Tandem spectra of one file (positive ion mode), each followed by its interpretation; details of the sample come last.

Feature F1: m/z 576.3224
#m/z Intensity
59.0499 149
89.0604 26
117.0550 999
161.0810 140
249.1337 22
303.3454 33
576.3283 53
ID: Ion C24H50NO14+, likely [M+NH4]+ of C24H46O14; structure open. Likely class: Carboxylic acids and derivatives. RT 447 s.
Ranked candidates for C24H46O14 [M+NH4]+: COC(=O)COCCOCCOCCOCCOCCOCCOCCOCCOCCOCC(=O)OC: 0.50; O=C(O)CCOCCOCCOCCOCCOCCOCCOCCOCCOCCOCCC(=O)O: 0.17; something else: 0.33
Peak assignments: 59.0499: C3H7O+; 117.0550: C5H9O3+; 161.0810: C7H13O4+; 576.3283: precursor

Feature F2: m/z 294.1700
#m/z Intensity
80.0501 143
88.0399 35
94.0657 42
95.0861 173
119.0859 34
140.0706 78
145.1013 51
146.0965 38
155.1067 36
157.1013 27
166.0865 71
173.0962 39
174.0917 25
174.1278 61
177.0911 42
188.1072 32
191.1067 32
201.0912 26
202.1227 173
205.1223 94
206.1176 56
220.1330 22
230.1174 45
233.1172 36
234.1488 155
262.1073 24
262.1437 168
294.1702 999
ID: Ion formula C16H24NO4+; adduct and structure open. RT 447 s.
Peak assignments: 80.0501: C5H6N+; 88.0399: C3H6NO2+; 94.0657: C6H8N+; 95.0861: C7H11+ (loss of C9H13NO4); 119.0859: C9H11+ (loss of C7H13NO4); 140.0706: C7H10NO2+ (loss of C9H14O2); 145.1013: C11H13+ (loss of C5H11NO4); 146.0965: C10H12N+ (loss of C6H12O4); 155.1067: C9H15O2+ (loss of C7H9NO2); 157.1013: C12H13+ (loss of C4H11NO4); 166.0865: C9H12NO2+ (loss of C7H12O2); 173.0962: C12H13O+ (loss of C4H11NO3); 174.0917: C11H12NO+ (loss of C5H12O3); 174.1278: C12H16N+ (loss of C4H8O4); 177.0911: C11H13O2+ (loss of C5H11NO2); 188.1072: C12H14NO+ (loss of C4H10O3); 191.1067: C12H15O2+ (loss of C4H9NO2); 201.0912: C13H13O2+ (loss of C3H11NO2); 202.1227: C13H16NO+ (loss of C3H8O3); 205.1223: C13H17O2+ (loss of C3H7NO2); 206.1176: C12H16NO2+ (loss of C4H8O2); 220.1330: C13H18NO2+ (loss of C3H6O2); 230.1174: C14H16NO2+ (loss of C2H8O2); 233.1172: C14H17O3+ (loss of C2H7NO); 234.1488: C14H20NO2+ (loss of C2H4O2); 262.1437: C15H20NO3+ (loss of CH4O); 294.1702: precursor

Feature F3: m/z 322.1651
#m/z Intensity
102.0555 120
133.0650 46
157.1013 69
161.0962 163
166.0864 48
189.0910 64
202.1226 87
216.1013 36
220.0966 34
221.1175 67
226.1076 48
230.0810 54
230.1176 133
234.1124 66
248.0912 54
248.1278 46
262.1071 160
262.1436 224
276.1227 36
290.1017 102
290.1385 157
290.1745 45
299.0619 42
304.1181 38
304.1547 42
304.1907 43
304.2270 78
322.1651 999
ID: Ion formula C17H24NO5+; adduct and structure open. RT 448 s.
Peak assignments: 102.0555: C4H8NO2+; 133.0650: C9H9O+ (loss of C8H15NO4); 157.1013: C12H13+ (loss of C5H11NO5); 161.0962: C11H13O+ (loss of C6H11NO4); 166.0864: C9H12NO2+ (loss of C8H12O3); 189.0910: C12H13O2+ (loss of C5H11NO3); 202.1226: C13H16NO+ (loss of C4H8O4); 220.0966: C12H14NO3+ (loss of C5H10O2); 221.1175: C13H17O3+ (loss of C4H7NO2); 226.1076: C11H16NO4+ (loss of C6H8O); 230.1176: C14H16NO2+ (loss of C3H8O3); 234.1124: C13H16NO3+ (loss of C4H8O2); 248.0912: C13H14NO4+ (loss of C4H10O); 248.1278: C14H18NO3+ (loss of C3H6O2); 262.1071: C14H16NO4+ (loss of C3H8O); 262.1436: C15H20NO3+ (loss of C2H4O2); 276.1227: C15H18NO4+ (loss of C2H6O); 290.1385: C16H20NO4+ (loss of CH4O); 304.1547: C17H22NO4+ (loss of H2O); 322.1651: precursor

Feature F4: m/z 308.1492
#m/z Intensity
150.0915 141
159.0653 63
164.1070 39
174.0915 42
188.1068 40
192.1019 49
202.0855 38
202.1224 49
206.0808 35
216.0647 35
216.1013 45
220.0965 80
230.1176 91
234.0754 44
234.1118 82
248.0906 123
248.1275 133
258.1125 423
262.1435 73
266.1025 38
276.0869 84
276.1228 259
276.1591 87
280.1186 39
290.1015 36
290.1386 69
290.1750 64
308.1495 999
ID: Ion C16H22NO5+, likely [M+H]+ of C16H21NO5; structure open. RT 449 s.
Peak assignments: 150.0915: C9H12NO+ (loss of C7H10O4); 159.0653: C7H11O4+ (loss of C9H11NO); 164.1070: C10H14NO+ (loss of C6H8O4); 174.0915: C11H12NO+ (loss of C5H10O4); 188.1068: C12H14NO+ (loss of C4H8O4); 192.1019: C11H14NO2+ (loss of C5H8O3); 202.1224: C13H16NO+ (loss of C3H6O4); 206.0808: C11H12NO3+ (loss of C5H10O2); 220.0965: C12H14NO3+ (loss of C4H8O2); 230.1176: C14H16NO2+ (loss of C2H6O3); 258.1125: C15H16NO3+ (loss of CH6O2); 262.1435: C15H20NO3+ (loss of CH2O2); 266.1025: C13H16NO5+ (loss of C3H6); 276.1228: C15H18NO4+ (loss of CH4O); 280.1186: C14H18NO5+ (loss of C2H4); 290.1386: C16H20NO4+ (loss of H2O); 308.1495: precursor

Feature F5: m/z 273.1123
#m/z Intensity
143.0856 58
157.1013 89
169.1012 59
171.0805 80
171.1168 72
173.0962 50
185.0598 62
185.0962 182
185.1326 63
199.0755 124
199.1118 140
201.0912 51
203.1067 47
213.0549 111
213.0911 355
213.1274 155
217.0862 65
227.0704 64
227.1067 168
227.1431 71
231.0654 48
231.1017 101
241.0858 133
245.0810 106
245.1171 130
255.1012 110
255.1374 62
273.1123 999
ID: Ion formula C16H17O4+; adduct and structure open. RT 450 s.
Peak assignments: 143.0856: C11H11+ (loss of C5H6O4); 157.1013: C12H13+ (loss of C4H4O4); 169.1012: C13H13+ (loss of C3H4O4); 171.0805: C12H11O+ (loss of C4H6O3); 171.1168: C13H15+ (loss of C3H2O4); 173.0962: C12H13O+ (loss of C4H4O3); 185.0598: C12H9O2+ (loss of C4H8O2); 185.0962: C13H13O+ (loss of C3H4O3); 185.1326: C14H17+ (loss of C2O4); 199.0755: C13H11O2+ (loss of C3H6O2); 199.1118: C14H15O+ (loss of C2H2O3); 201.0912: C13H13O2+ (loss of C3H4O2); 203.1067: C13H15O2+ (loss of C3H2O2); 213.0549: C13H9O3+ (loss of C3H8O); 213.0911: C14H13O2+ (loss of C2H4O2); 217.0862: C13H13O3+ (loss of C3H4O); 227.0704: C14H11O3+ (loss of C2H6O); 227.1067: C15H15O2+ (loss of CH2O2); 231.0654: C13H11O4+ (loss of C3H6); 231.1017: C14H15O3+ (loss of C2H2O); 241.0858: C15H13O3+ (loss of CH4O); 245.0810: C14H13O4+ (loss of C2H4); 245.1171: C15H17O3+ (loss of CO); 255.1012: C16H15O3+ (loss of H2O); 273.1123: precursor

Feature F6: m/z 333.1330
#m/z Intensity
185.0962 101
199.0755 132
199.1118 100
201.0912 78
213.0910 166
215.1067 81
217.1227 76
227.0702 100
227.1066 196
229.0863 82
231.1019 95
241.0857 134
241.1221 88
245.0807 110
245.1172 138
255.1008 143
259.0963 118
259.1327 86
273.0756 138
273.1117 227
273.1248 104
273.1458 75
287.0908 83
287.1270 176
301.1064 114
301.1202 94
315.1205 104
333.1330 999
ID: Ion formula C18H21O6+; adduct and structure open. RT 452 s.
Peak assignments: 185.0962: C13H13O+ (loss of C5H8O5); 199.0755: C13H11O2+ (loss of C5H10O4); 199.1118: C14H15O+ (loss of C4H6O5); 201.0912: C13H13O2+ (loss of C5H8O4); 213.0910: C14H13O2+ (loss of C4H8O4); 215.1067: C14H15O2+ (loss of C4H6O4); 217.1227: C14H17O2+ (loss of C4H4O4); 227.0702: C14H11O3+ (loss of C4H10O3); 227.1066: C15H15O2+ (loss of C3H6O4); 229.0863: C14H13O3+ (loss of C4H8O3); 231.1019: C14H15O3+ (loss of C4H6O3); 241.0857: C15H13O3+ (loss of C3H8O3); 241.1221: C16H17O2+ (loss of C2H4O4); 245.0807: C14H13O4+ (loss of C4H8O2); 245.1172: C15H17O3+ (loss of C3H4O3); 259.0963: C15H15O4+ (loss of C3H6O2); 259.1327: C16H19O3+ (loss of C2H2O3); 273.0756: C15H13O5+ (loss of C3H8O); 273.1117: C16H17O4+ (loss of C2H4O2); 287.0908: C16H15O5+ (loss of C2H6O); 333.1330: precursor

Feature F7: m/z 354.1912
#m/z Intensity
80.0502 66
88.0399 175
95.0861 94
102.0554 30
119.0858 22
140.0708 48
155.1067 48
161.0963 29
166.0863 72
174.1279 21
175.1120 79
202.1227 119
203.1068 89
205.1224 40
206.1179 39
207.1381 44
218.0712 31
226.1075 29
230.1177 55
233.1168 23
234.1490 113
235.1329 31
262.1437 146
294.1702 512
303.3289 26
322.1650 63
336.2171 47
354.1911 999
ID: Ion C18H28NO6+, likely [M+H]+ of C18H27NO6; structure open. RT 452 s.
Ranked candidates for C18H27NO6 [M+H]+: COC(=O)CC1C(C(C)=CC=CC(C)C(=O)OC)CNC1C(=O)OC (in silico): 0.14; something else: 0.86
Peak assignments: 80.0502: C5H6N+; 88.0399: C3H6NO2+; 95.0861: C7H11+; 102.0554: C4H8NO2+; 119.0858: C9H11+; 140.0708: C7H10NO2+; 155.1067: C9H15O2+ (loss of C9H13NO4); 161.0963: C11H13O+ (loss of C7H15NO5); 166.0863: C9H12NO2+ (loss of C9H16O4); 174.1279: C12H16N+ (loss of C6H12O6); 175.1120: C12H15O+ (loss of C6H13NO5); 202.1227: C13H16NO+ (loss of C5H12O5); 203.1068: C13H15O2+ (loss of C5H13NO4); 205.1224: C13H17O2+ (loss of C5H11NO4); 206.1179: C12H16NO2+ (loss of C6H12O4); 207.1381: C13H19O2+ (loss of C5H9NO4); 226.1075: C11H16NO4+ (loss of C7H12O2); 233.1168: C14H17O3+ (loss of C4H11NO3); 234.1490: C14H20NO2+ (loss of C4H8O4); 235.1329: C14H19O3+ (loss of C4H9NO3); 262.1437: C15H20NO3+ (loss of C3H8O3); 294.1702: C16H24NO4+ (loss of C2H4O2); 322.1650: C17H24NO5+ (loss of CH4O); 354.1911: precursor

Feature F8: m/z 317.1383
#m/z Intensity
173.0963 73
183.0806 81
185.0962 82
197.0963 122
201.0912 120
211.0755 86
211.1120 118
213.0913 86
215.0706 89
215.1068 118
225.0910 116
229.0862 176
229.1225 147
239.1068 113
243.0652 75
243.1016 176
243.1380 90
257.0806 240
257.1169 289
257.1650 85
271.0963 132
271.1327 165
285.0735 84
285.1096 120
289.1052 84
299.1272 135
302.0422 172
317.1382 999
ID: Ion formula C18H21O5+; adduct and structure open. RT 455 s.
Peak assignments: 173.0963: C12H13O+ (loss of C6H8O4); 183.0806: C13H11O+ (loss of C5H10O4); 185.0962: C13H13O+ (loss of C5H8O4); 197.0963: C14H13O+ (loss of C4H8O4); 201.0912: C13H13O2+ (loss of C5H8O3); 211.0755: C14H11O2+ (loss of C4H10O3); 211.1120: C15H15O+ (loss of C3H6O4); 213.0913: C14H13O2+ (loss of C4H8O3); 215.0706: C13H11O3+ (loss of C5H10O2); 215.1068: C14H15O2+ (loss of C4H6O3); 225.0910: C15H13O2+ (loss of C3H8O3); 229.0862: C14H13O3+ (loss of C4H8O2); 229.1225: C15H17O2+ (loss of C3H4O3); 239.1068: C16H15O2+ (loss of C2H6O3); 243.0652: C14H11O4+ (loss of C4H10O); 243.1016: C15H15O3+ (loss of C3H6O2); 243.1380: C16H19O2+ (loss of C2H2O3); 257.0806: C15H13O4+ (loss of C3H8O); 257.1169: C16H17O3+ (loss of C2H4O2); 271.0963: C16H15O4+ (loss of C2H6O); 271.1327: C17H19O3+ (loss of CH2O2); 299.1272: C18H19O4+ (loss of H2O); 317.1382: precursor

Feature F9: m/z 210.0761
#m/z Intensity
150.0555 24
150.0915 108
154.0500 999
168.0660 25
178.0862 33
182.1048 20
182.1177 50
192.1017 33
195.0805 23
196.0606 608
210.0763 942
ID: Ion formula C10H12NO4+; adduct and structure open. RT 455 s.
Peak assignments: 154.0500: C7H8NO3+ (loss of C3H4O); 196.0606: C9H10NO4+ (loss of CH2); 210.0763: precursor

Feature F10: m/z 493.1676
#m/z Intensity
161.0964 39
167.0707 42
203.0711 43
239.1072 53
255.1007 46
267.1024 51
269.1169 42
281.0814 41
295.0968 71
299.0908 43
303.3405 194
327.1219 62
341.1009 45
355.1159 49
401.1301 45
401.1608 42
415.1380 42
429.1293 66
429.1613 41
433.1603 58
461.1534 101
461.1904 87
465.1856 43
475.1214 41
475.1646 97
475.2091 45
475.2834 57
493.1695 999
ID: Unassigned. RT 455 s.

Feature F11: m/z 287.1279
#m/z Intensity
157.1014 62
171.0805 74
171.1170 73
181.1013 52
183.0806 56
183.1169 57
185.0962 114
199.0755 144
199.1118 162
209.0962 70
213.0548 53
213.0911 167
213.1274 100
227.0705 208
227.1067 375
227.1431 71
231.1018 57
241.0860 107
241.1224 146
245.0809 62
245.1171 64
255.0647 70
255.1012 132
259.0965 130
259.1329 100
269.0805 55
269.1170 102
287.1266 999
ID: Ion formula C17H19O4+; adduct and structure open. RT 457 s.
Peak assignments: 157.1014: C12H13+ (loss of C5H6O4); 171.0805: C12H11O+ (loss of C5H8O3); 171.1170: C13H15+ (loss of C4H4O4); 181.1013: C14H13+ (loss of C3H6O4); 183.0806: C13H11O+ (loss of C4H8O3); 183.1169: C14H15+ (loss of C3H4O4); 185.0962: C13H13O+ (loss of C4H6O3); 199.0755: C13H11O2+ (loss of C4H8O2); 199.1118: C14H15O+ (loss of C3H4O3); 209.0962: C15H13O+ (loss of C2H6O3); 213.0548: C13H9O3+ (loss of C4H10O); 213.0911: C14H13O2+ (loss of C3H6O2); 213.1274: C15H17O+ (loss of C2H2O3); 227.0705: C14H11O3+ (loss of C3H8O); 227.1067: C15H15O2+ (loss of C2H4O2); 231.1018: C14H15O3+ (loss of C3H4O); 241.0860: C15H13O3+ (loss of C2H6O); 241.1224: C16H17O2+ (loss of CH2O2); 245.0809: C14H13O4+ (loss of C3H6); 245.1171: C15H17O3+ (loss of C2H2O); 255.1012: C16H15O3+ (loss of CH4O); 259.0965: C15H15O4+ (loss of C2H4); 259.1329: C16H19O3+ (loss of CO); 269.1170: C17H17O3+ (loss of H2O); 287.1266: precursor

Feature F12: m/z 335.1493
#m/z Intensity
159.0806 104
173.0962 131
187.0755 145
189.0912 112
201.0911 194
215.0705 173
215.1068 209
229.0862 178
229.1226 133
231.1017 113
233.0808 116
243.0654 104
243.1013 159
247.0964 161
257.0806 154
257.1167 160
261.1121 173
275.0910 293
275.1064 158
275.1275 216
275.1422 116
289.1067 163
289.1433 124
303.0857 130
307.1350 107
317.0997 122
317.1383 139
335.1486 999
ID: Ion formula C18H23O6+; adduct and structure open. RT 457 s.
Peak assignments: 159.0806: C11H11O+ (loss of C7H12O5); 173.0962: C12H13O+ (loss of C6H10O5); 187.0755: C12H11O2+ (loss of C6H12O4); 189.0912: C12H13O2+ (loss of C6H10O4); 201.0911: C13H13O2+ (loss of C5H10O4); 215.0705: C13H11O3+ (loss of C5H12O3); 215.1068: C14H15O2+ (loss of C4H8O4); 229.0862: C14H13O3+ (loss of C4H10O3); 229.1226: C15H17O2+ (loss of C3H6O4); 231.1017: C14H15O3+ (loss of C4H8O3); 233.0808: C13H13O4+ (loss of C5H10O2); 243.1013: C15H15O3+ (loss of C3H8O3); 247.0964: C14H15O4+ (loss of C4H8O2); 257.0806: C15H13O4+ (loss of C3H10O2); 257.1167: C16H17O3+ (loss of C2H6O3); 261.1121: C15H17O4+ (loss of C3H6O2); 275.0910: C15H15O5+ (loss of C3H8O); 275.1275: C16H19O4+ (loss of C2H4O2); 289.1067: C16H17O5+ (loss of C2H6O); 289.1433: C17H21O4+ (loss of CH2O2); 317.1383: C18H21O5+ (loss of H2O); 335.1486: precursor

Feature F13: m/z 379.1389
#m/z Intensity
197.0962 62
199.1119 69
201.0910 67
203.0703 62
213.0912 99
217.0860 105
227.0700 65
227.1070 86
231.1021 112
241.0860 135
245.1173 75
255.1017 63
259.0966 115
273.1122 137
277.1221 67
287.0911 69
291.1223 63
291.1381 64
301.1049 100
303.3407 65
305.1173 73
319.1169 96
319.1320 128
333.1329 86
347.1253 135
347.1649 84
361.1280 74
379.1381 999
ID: Ion formula C19H23O8+; adduct and structure open. RT 458 s.
Peak assignments: 197.0962: C14H13O+ (loss of C5H10O7); 199.1119: C14H15O+ (loss of C5H8O7); 201.0910: C13H13O2+ (loss of C6H10O6); 203.0703: C12H11O3+ (loss of C7H12O5); 213.0912: C14H13O2+ (loss of C5H10O6); 217.0860: C13H13O3+ (loss of C6H10O5); 227.0700: C14H11O3+ (loss of C5H12O5); 227.1070: C15H15O2+ (loss of C4H8O6); 231.1021: C14H15O3+ (loss of C5H8O5); 241.0860: C15H13O3+ (loss of C4H10O5); 245.1173: C15H17O3+ (loss of C4H6O5); 255.1017: C16H15O3+ (loss of C3H8O5); 259.0966: C15H15O4+ (loss of C4H8O4); 273.1122: C16H17O4+ (loss of C3H6O4); 287.0911: C16H15O5+ (loss of C3H8O3); 291.1223: C16H19O5+ (loss of C3H4O3); 333.1329: C18H21O6+ (loss of CH2O2); 361.1280: C19H21O7+ (loss of H2O); 379.1381: precursor

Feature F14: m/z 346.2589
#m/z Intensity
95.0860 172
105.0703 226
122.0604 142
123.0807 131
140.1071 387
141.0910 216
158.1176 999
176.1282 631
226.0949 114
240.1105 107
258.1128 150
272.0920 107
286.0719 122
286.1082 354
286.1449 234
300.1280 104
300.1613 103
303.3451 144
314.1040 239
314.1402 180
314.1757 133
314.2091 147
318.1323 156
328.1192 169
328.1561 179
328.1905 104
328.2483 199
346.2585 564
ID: Ion formula C18H36NO5+; adduct and structure open. RT 460 s.
Peak assignments: 95.0860: C7H11+; 105.0703: C8H9+; 122.0604: C7H8NO+; 123.0807: C8H11O+; 140.1071: C8H14NO+; 141.0910: C8H13O2+; 158.1176: C8H16NO2+ (loss of C10H20O3); 176.1282: C8H18NO3+ (loss of C10H18O2); 328.2483: C18H34NO4+ (loss of H2O); 346.2585: precursor

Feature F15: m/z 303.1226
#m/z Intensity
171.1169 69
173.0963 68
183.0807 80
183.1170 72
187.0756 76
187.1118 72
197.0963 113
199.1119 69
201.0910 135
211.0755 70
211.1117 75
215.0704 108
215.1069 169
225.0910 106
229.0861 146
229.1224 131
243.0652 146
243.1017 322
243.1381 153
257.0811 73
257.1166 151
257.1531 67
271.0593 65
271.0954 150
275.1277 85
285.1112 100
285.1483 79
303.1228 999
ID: Ion formula C17H19O5+; adduct and structure open. RT 462 s.
Peak assignments: 171.1169: C13H15+ (loss of C4H4O5); 173.0963: C12H13O+ (loss of C5H6O4); 183.0807: C13H11O+ (loss of C4H8O4); 183.1170: C14H15+ (loss of C3H4O5); 187.0756: C12H11O2+ (loss of C5H8O3); 187.1118: C13H15O+ (loss of C4H4O4); 197.0963: C14H13O+ (loss of C3H6O4); 199.1119: C14H15O+ (loss of C3H4O4); 201.0910: C13H13O2+ (loss of C4H6O3); 211.0755: C14H11O2+ (loss of C3H8O3); 211.1117: C15H15O+ (loss of C2H4O4); 215.0704: C13H11O3+ (loss of C4H8O2); 215.1069: C14H15O2+ (loss of C3H4O3); 225.0910: C15H13O2+ (loss of C2H6O3); 229.0861: C14H13O3+ (loss of C3H6O2); 229.1224: C15H17O2+ (loss of C2H2O3); 243.0652: C14H11O4+ (loss of C3H8O); 243.1017: C15H15O3+ (loss of C2H4O2); 257.0811: C15H13O4+ (loss of C2H6O); 275.1277: C16H19O4+ (loss of CO); 303.1228: precursor

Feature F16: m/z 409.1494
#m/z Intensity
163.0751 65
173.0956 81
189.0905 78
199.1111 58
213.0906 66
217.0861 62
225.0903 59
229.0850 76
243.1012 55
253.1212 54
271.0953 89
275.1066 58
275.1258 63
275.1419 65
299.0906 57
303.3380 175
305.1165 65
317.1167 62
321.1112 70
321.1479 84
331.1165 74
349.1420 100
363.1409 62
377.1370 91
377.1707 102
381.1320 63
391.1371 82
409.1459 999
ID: Unknown. RT 466 s.

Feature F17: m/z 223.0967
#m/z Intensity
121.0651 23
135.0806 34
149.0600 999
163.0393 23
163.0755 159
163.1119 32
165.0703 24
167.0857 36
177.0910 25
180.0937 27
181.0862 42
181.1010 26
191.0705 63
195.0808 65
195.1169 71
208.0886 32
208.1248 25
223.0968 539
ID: Ion formula C12H15O4+; adduct and structure open. RT 467 s.
Peak assignments: 149.0600: C9H9O2+ (loss of C3H6O2); 163.0755: C10H11O2+ (loss of C2H4O2); 181.0862: C10H13O3+ (loss of C2H2O); 191.0705: C11H11O3+ (loss of CH4O); 223.0968: precursor

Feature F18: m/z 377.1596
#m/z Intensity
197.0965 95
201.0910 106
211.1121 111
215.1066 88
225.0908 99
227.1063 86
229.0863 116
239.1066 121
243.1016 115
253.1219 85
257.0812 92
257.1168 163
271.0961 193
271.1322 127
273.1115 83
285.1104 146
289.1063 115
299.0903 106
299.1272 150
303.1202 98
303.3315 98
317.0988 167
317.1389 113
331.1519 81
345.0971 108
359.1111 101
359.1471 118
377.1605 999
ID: Ion formula C20H25O7+; adduct and structure open. RT 467 s.
Peak assignments: 197.0965: C14H13O+ (loss of C6H12O6); 201.0910: C13H13O2+ (loss of C7H12O5); 211.1121: C15H15O+ (loss of C5H10O6); 215.1066: C14H15O2+ (loss of C6H10O5); 225.0908: C15H13O2+ (loss of C5H12O5); 227.1063: C15H15O2+ (loss of C5H10O5); 229.0863: C14H13O3+ (loss of C6H12O4); 239.1066: C16H15O2+ (loss of C4H10O5); 243.1016: C15H15O3+ (loss of C5H10O4); 253.1219: C17H17O2+ (loss of C3H8O5); 257.0812: C15H13O4+ (loss of C5H12O3); 257.1168: C16H17O3+ (loss of C4H8O4); 271.0961: C16H15O4+ (loss of C4H10O3); 299.1272: C18H19O4+ (loss of C2H6O3); 317.1389: C18H21O5+ (loss of C2H4O2); 377.1605: precursor

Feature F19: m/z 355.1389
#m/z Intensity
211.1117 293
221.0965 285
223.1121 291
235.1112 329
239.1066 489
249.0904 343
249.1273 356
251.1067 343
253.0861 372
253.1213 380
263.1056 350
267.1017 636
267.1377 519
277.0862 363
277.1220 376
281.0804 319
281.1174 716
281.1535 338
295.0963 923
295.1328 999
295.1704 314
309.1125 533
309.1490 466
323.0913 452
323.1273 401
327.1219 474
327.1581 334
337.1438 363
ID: Unassigned. RT 469 s.

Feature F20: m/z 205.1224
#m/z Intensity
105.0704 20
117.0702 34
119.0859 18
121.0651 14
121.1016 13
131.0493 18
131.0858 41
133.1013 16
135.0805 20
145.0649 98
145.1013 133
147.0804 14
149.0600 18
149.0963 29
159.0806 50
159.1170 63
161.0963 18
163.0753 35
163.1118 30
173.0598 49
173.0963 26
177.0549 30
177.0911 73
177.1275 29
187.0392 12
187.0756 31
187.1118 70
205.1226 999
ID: Ion formula C13H17O2+; adduct and structure open. RT 469 s.
Peak assignments: 105.0704: C8H9+ (loss of C5H8O2); 117.0702: C9H9+ (loss of C4H8O2); 119.0859: C9H11+ (loss of C4H6O2); 121.0651: C8H9O+ (loss of C5H8O); 121.1016: C9H13+ (loss of C4H4O2); 131.0493: C9H7O+ (loss of C4H10O); 131.0858: C10H11+ (loss of C3H6O2); 133.1013: C10H13+ (loss of C3H4O2); 135.0805: C9H11O+ (loss of C4H6O); 145.0649: C10H9O+ (loss of C3H8O); 145.1013: C11H13+ (loss of C2H4O2); 147.0804: C10H11O+ (loss of C3H6O); 149.0600: C9H9O2+ (loss of C4H8); 149.0963: C10H13O+ (loss of C3H4O); 159.0806: C11H11O+ (loss of C2H6O); 159.1170: C12H15+ (loss of CH2O2); 161.0963: C11H13O+ (loss of C2H4O); 163.0753: C10H11O2+ (loss of C3H6); 163.1118: C11H15O+ (loss of C2H2O); 173.0963: C12H13O+ (loss of CH4O); 177.0911: C11H13O2+ (loss of C2H4); 177.1275: C12H17O+ (loss of CO); 187.1118: C13H15O+ (loss of H2O); 205.1226: precursor

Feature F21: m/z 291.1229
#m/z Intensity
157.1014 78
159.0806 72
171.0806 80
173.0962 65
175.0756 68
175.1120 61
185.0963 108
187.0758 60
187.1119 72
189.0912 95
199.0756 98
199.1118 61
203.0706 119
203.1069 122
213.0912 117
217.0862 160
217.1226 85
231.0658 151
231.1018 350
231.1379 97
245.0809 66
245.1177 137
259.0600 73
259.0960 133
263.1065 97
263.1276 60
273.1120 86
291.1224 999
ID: Ion formula C16H19O5+; adduct and structure open. RT 472 s.
Peak assignments: 157.1014: C12H13+ (loss of C4H6O5); 159.0806: C11H11O+ (loss of C5H8O4); 171.0806: C12H11O+ (loss of C4H8O4); 173.0962: C12H13O+ (loss of C4H6O4); 175.0756: C11H11O2+ (loss of C5H8O3); 175.1120: C12H15O+ (loss of C4H4O4); 185.0963: C13H13O+ (loss of C3H6O4); 187.0758: C12H11O2+ (loss of C4H8O3); 187.1119: C13H15O+ (loss of C3H4O4); 189.0912: C12H13O2+ (loss of C4H6O3); 199.0756: C13H11O2+ (loss of C3H8O3); 199.1118: C14H15O+ (loss of C2H4O4); 203.0706: C12H11O3+ (loss of C4H8O2); 203.1069: C13H15O2+ (loss of C3H4O3); 213.0912: C14H13O2+ (loss of C2H6O3); 217.0862: C13H13O3+ (loss of C3H6O2); 217.1226: C14H17O2+ (loss of C2H2O3); 231.0658: C13H11O4+ (loss of C3H8O); 231.1018: C14H15O3+ (loss of C2H4O2); 245.0809: C14H13O4+ (loss of C2H6O); 245.1177: C15H17O3+ (loss of CH2O2); 259.0960: C15H15O4+ (loss of CH4O); 263.1276: C15H19O4+ (loss of CO); 273.1120: C16H17O4+ (loss of H2O); 291.1224: precursor

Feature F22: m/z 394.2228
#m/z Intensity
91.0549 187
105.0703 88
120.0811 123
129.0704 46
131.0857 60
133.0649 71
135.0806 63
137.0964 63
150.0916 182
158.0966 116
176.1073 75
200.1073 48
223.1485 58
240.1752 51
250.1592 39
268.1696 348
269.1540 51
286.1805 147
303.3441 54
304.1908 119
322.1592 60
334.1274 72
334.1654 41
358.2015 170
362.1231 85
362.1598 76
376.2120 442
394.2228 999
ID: Ion C21H32NO6+, likely [M+H]+ of C21H31NO6; structure open. RT 473 s.
Peak assignments: 91.0549: C7H7+; 105.0703: C8H9+; 120.0811: C8H10N+; 129.0704: C10H9+; 131.0857: C10H11+; 133.0649: C9H9O+; 135.0806: C9H11O+; 137.0964: C9H13O+; 150.0916: C9H12NO+; 158.0966: C11H12N+; 176.1073: C11H14NO+; 200.1073: C13H14NO+ (loss of C8H18O5); 240.1752: C17H22N+ (loss of C4H10O6); 250.1592: C18H20N+ (loss of C3H12O6); 268.1696: C18H22NO+ (loss of C3H10O5); 269.1540: C18H21O2+ (loss of C3H11NO4); 286.1805: C18H24NO2+ (loss of C3H8O4); 304.1908: C18H26NO3+ (loss of C3H6O3); 334.1654: C18H24NO5+ (loss of C3H8O); 358.2015: C21H28NO4+ (loss of 2 H2O); 376.2120: C21H30NO5+ (loss of H2O); 394.2228: precursor

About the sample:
Listed for the study as a whole: Synechococcus, environmental samples
Mass spectrometer: Orbitrap QExactive HF
Preparation in this study: Solid-phase extracted DOM and algal extracts, reversed-phase LC, Orbitrap Q Exactive HF, positive mode MS2.
Material: mixture of algal extract and marine DOM
Study: DOM Interlab-LCMS 2021 - lab15
MassIVE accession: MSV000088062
